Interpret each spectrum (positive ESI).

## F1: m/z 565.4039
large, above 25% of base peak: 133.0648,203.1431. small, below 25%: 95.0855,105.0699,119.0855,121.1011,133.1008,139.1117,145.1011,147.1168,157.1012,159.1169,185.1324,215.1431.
[M+H]+, C40H52O2, CC(C=CC=C(C)C=CC1=C(C)C(=O)CCC1(C)C)=CC=CC=C(C)C=CC=C(C)C=CC1=C(C)C(=O)CCC1(C)C, Canthaxanthin (Euglenanone) [level 2]. Retention time: 660 s.
Peaks: 215.1431 C15H19O+; 203.1431 C14H19O+ from *C=C(C)C=CC1=C(C)C(=O)CCC1(C)C; 185.1324 C14H17+; 159.1169 C12H15+; 157.1012 C12H13+; 147.1168 C11H15+; 145.1011 C11H13+; 139.1117 C9H15O+ from *C1=C(C)C(=O)CCC1(C)C; 133.1008 C10H13+; 133.0648 C9H9O+; 121.1011 C9H13+; 119.0855 C9H11+; 105.0699 C8H9+; 95.0855 C7H11+

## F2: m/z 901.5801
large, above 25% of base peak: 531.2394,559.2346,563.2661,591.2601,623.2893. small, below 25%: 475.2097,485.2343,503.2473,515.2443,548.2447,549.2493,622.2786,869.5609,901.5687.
Likely formula C56H76N4O6 ([M+H]+, ion C56H77N4O6+). Retention time: 790 s.
Peaks: 869.5609 C55H73N4O5+ (loss of CH4O); 623.2893 C36H39N4O6+; 622.2786 C36H38N4O6+•; 591.2601 C35H35N4O5+; 563.2661 C34H35N4O4+; 559.2346 C34H31N4O4+; 549.2493 C33H33N4O4+; 531.2394 C33H31N4O3+; 503.2473 C34H33NO3+•

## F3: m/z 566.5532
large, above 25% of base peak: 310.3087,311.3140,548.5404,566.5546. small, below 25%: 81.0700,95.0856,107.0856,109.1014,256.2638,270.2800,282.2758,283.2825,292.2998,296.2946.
The ion is C36H72NO3+. Retention time: 793 s.
Peaks: 566.5546 C36H72NO3+ precursor; 548.5404 C36H70NO2+ (loss of H2O); 296.2946 C19H38NO+; 292.2998 C20H38N+; 270.2800 C17H36NO+; 256.2638 C16H34NO+; 109.1014 C8H13+; 107.0856 C8H11+; 95.0856 C7H11+; 81.0700 C6H9+

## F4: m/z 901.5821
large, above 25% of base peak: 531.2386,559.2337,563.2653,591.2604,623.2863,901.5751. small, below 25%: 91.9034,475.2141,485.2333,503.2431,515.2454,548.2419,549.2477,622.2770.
Likely formula C56H76N4O6 ([M+H]+, ion C56H77N4O6+). Retention time: 753 s.
Peaks: 901.5751 C56H77N4O6+ precursor; 623.2863 C36H39N4O6+; 622.2770 C36H38N4O6+•; 591.2604 C35H35N4O5+; 563.2653 C34H35N4O4+; 559.2337 C34H31N4O4+; 549.2477 C33H33N4O4+; 548.2419 C35H34NO5+; 531.2386 C33H31N4O3+

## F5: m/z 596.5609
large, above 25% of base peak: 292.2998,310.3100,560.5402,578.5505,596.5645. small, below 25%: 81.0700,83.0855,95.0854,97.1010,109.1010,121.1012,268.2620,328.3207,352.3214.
[M+H]+ of Cer 37:1;O3, C37H73NO4. Retention time: 749 s.
Peaks: 596.5645 C37H74NO4+ precursor; 578.5505 C37H72NO3+ (loss of H2O); 560.5402 C37H70NO2+ (loss of 2 H2O); 352.3214 C22H42NO2+; 328.3207 C20H42NO2+; 310.3100 C20H40NO+; 292.2998 C20H38N+; 121.1012 C9H13+; 109.1010 C8H13+; 97.1010 C7H13+; 95.0854 C7H11+; 83.0855 C6H11+; 81.0700 C6H9+

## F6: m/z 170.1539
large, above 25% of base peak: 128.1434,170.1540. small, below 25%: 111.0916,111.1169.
Likely formula C10H19NO ([M+H]+, ion C10H20NO+). Retention time: 811 s.
Possible structures for C10H19NO [M+H]+ (probability): 0.30 N-oct-7-enylacetamide, C=CCCCCCCNC(C)=O; 0.70 none of these
Peaks: 170.1540 C10H20NO+ precursor; 128.1434 C8H18N+ (loss of C2H2O); 111.1169 C8H15+ (loss of C2H5NO)

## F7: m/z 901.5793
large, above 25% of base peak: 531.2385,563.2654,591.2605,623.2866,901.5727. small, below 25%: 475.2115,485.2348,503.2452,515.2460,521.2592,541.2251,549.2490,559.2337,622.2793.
Likely formula C56H76N4O6 ([M+H]+, ion C56H77N4O6+). Class: Tetrapyrroles and derivatives. Retention time: 752 s.
Peaks: 623.2866 C36H39N4O6+; 622.2793 C36H38N4O6+•; 591.2605 C35H35N4O5+; 563.2654 C34H35N4O4+; 559.2337 C34H31N4O4+; 549.2490 C33H33N4O4+; 531.2385 C33H31N4O3+

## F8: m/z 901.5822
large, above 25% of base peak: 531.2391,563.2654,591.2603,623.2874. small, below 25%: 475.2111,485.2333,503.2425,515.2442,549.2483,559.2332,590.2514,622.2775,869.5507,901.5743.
Likely formula C56H76N4O6 ([M+H]+, ion C56H77N4O6+). Class: Tetrapyrroles and derivatives. Retention time: 789 s.
Peaks: 901.5743 C56H77N4O6+ precursor; 623.2874 C36H39N4O6+; 591.2603 C35H35N4O5+; 563.2654 C34H35N4O4+; 559.2332 C34H31N4O4+; 549.2483 C33H33N4O4+; 531.2391 C33H31N4O3+

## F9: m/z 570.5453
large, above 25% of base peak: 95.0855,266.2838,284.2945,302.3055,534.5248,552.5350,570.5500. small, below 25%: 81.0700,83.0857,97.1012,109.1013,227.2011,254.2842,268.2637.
Likely formula C35H71NO4 ([M+H]+, ion C35H72NO4+). Retention time: 749 s.
Peaks: 570.5500 C35H72NO4+ precursor; 552.5350 C35H70NO3+ (loss of H2O); 534.5248 C35H68NO2+ (loss of 2 H2O); 302.3055 C18H40NO2+; 284.2945 C18H38NO+; 268.2637 C17H34NO+; 266.2838 C18H36N+; 254.2842 C17H36N+; 227.2011 C14H27O2+; 109.1013 C8H13+; 97.1012 C7H13+; 95.0855 C7H11+; 83.0857 C6H11+; 81.0700 C6H9+

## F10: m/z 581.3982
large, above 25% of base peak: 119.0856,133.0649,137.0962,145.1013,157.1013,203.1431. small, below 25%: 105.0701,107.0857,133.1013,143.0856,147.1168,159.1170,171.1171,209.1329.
Likely formula C40H52O3 ([M+H]+, ion C40H53O3+). Retention time: 660 s.
Possible structures for C40H52O3 [M+H]+ (probability): 0.15 Phoenicoxanthin, CC(C=CC=C(C)C=CC1=C(C)C(=O)CCC1(C)C)=CC=CC=C(C)C=CC=C(C)C=CC1=C(C)C(=O)C(O)CC1(C)C; 0.85 none of these
Peaks: 209.1329 C16H17+; 203.1431 C14H19O+; 171.1171 C13H15+; 159.1170 C12H15+; 157.1013 C12H13+; 147.1168 C11H15+; 145.1013 C11H13+; 143.0856 C11H11+; 137.0962 C9H13O+; 133.1013 C10H13+; 133.0649 C9H9O+; 119.0856 C9H11+; 107.0857 C8H11+; 105.0701 C8H9+

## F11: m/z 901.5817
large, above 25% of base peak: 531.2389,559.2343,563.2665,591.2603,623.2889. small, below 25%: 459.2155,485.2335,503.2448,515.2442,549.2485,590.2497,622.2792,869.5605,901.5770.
Likely formula C56H76N4O6 ([M+H]+, ion C56H77N4O6+). Retention time: 783 s.
Peaks: 901.5770 C56H77N4O6+ precursor; 869.5605 C55H73N4O5+ (loss of CH4O); 623.2889 C36H39N4O6+; 591.2603 C35H35N4O5+; 563.2665 C34H35N4O4+; 559.2343 C34H31N4O4+; 549.2485 C33H33N4O4+; 531.2389 C33H31N4O3+

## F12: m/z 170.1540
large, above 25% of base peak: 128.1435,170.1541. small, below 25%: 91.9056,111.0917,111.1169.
Likely formula C10H19NO ([M+H]+, ion C10H20NO+). Retention time: 737 s.
Peaks: 170.1541 C10H20NO+ precursor; 128.1435 C8H18N+ (loss of C2H2O); 111.1169 C8H15+ (loss of C2H5NO)

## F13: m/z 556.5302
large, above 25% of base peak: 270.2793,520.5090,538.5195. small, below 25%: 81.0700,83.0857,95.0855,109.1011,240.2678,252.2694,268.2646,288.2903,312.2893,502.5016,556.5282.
Likely formula C34H69NO4 ([M+H]+, ion C34H70NO4+). Retention time: 710 s.
Peaks: 556.5282 C34H70NO4+ precursor; 538.5195 C34H68NO3+ (loss of H2O); 520.5090 C34H66NO2+ (loss of 2 H2O); 312.2893 C19H38NO2+; 288.2903 C17H38NO2+; 270.2793 C17H36NO+; 268.2646 C17H34NO+; 252.2694 C17H34N+; 240.2678 C16H34N+; 109.1011 C8H13+; 95.0855 C7H11+; 83.0857 C6H11+; 81.0700 C6H9+

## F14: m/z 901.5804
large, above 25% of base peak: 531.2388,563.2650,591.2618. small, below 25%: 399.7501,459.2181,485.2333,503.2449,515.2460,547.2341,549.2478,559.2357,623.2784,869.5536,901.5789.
Likely formula C56H76N4O6 ([M+H]+, ion C56H77N4O6+). Class: Tetrapyrroles and derivatives. Retention time: 742 s.
Peaks: 901.5789 C56H77N4O6+ precursor; 591.2618 C35H35N4O5+; 563.2650 C34H35N4O4+; 559.2357 C34H31N4O4+; 549.2478 C33H33N4O4+; 547.2341 C33H31N4O4+; 531.2388 C33H31N4O3+

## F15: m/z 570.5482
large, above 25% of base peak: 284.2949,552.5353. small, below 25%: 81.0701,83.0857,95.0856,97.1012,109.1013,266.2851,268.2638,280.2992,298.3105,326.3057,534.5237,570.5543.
Likely formula C35H71NO4 ([M+H]+, ion C35H72NO4+). Retention time: 735 s.
Peaks: 552.5353 C35H70NO3+ (loss of H2O); 534.5237 C35H68NO2+ (loss of 2 H2O); 326.3057 C20H40NO2+; 298.3105 C19H40NO+; 284.2949 C18H38NO+; 280.2992 C19H38N+; 268.2638 C17H34NO+; 266.2851 C18H36N+; 109.1013 C8H13+; 97.1012 C7H13+; 95.0856 C7H11+; 83.0857 C6H11+; 81.0701 C6H9+

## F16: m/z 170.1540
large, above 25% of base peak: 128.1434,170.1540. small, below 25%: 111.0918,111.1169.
Likely formula C10H19NO ([M+H]+, ion C10H20NO+). Retention time: 823 s.
Possible structures for C10H19NO [M+H]+ (probability): 0.30 N-oct-7-enylacetamide, C=CCCCCCCNC(C)=O; 0.70 none of these
Peaks: 170.1540 C10H20NO+ precursor; 128.1434 C8H18N+ (loss of C2H2O); 111.1169 C8H15+ (loss of C2H5NO)

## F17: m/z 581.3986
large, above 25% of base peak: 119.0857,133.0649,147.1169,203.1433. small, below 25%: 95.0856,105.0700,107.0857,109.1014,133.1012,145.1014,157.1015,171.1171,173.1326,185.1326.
The ion is C40H53O3+. Retention time: 646 s.
Peaks: 203.1433 C14H19O+; 185.1326 C14H17+; 173.1326 C13H17+; 171.1171 C13H15+; 157.1015 C12H13+; 147.1169 C11H15+; 145.1014 C11H13+; 133.1012 C10H13+; 133.0649 C9H9O+; 119.0857 C9H11+; 109.1014 C8H13+; 107.0857 C8H11+; 105.0700 C8H9+; 95.0856 C7H11+

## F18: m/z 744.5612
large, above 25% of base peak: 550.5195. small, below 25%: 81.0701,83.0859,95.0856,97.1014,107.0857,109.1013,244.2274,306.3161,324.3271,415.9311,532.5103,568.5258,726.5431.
Likely formula C41H77NO10 ([M+H]+, ion C41H78NO10+). Retention time: 662 s.
Possible structures for C41H77NO10 [M+H]+ (probability): 0.30 CCCCCCCCCCCCC(O)C(=O)NC(COC1OC(C(=O)O)C(O)C(O)C1O)C(O)CCCCCCCCCC1CC1CCCCCC; 0.70 none of these
Peaks: 550.5195 C35H68NO3+; 532.5103 C35H66NO2+; 324.3271 C21H42NO+; 306.3161 C21H40N+; 244.2274 C14H30NO2+; 109.1013 C8H13+; 97.1014 C7H13+; 95.0856 C7H11+; 81.0701 C6H9+

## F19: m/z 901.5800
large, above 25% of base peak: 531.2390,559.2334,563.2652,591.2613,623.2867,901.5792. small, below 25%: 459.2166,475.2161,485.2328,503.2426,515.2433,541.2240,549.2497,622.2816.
Likely formula C56H76N4O6 ([M+H]+, ion C56H77N4O6+). Class: Tetrapyrroles and derivatives. Retention time: 755 s.
Peaks: 901.5792 C56H77N4O6+ precursor; 623.2867 C36H39N4O6+; 622.2816 C36H38N4O6+•; 591.2613 C35H35N4O5+; 563.2652 C34H35N4O4+; 559.2334 C34H31N4O4+; 549.2497 C33H33N4O4+; 531.2390 C33H31N4O3+; 475.2161 C35H27N2+

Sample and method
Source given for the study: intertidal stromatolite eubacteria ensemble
Mass spectrometer: Q Exactive
Study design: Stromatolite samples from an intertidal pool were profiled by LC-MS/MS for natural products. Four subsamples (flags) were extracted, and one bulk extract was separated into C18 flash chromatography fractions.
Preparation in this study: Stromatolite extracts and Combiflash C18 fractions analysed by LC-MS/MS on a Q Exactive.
Sample: setting: intertidal pool; flag: 3; material: stromatolite
Dataset: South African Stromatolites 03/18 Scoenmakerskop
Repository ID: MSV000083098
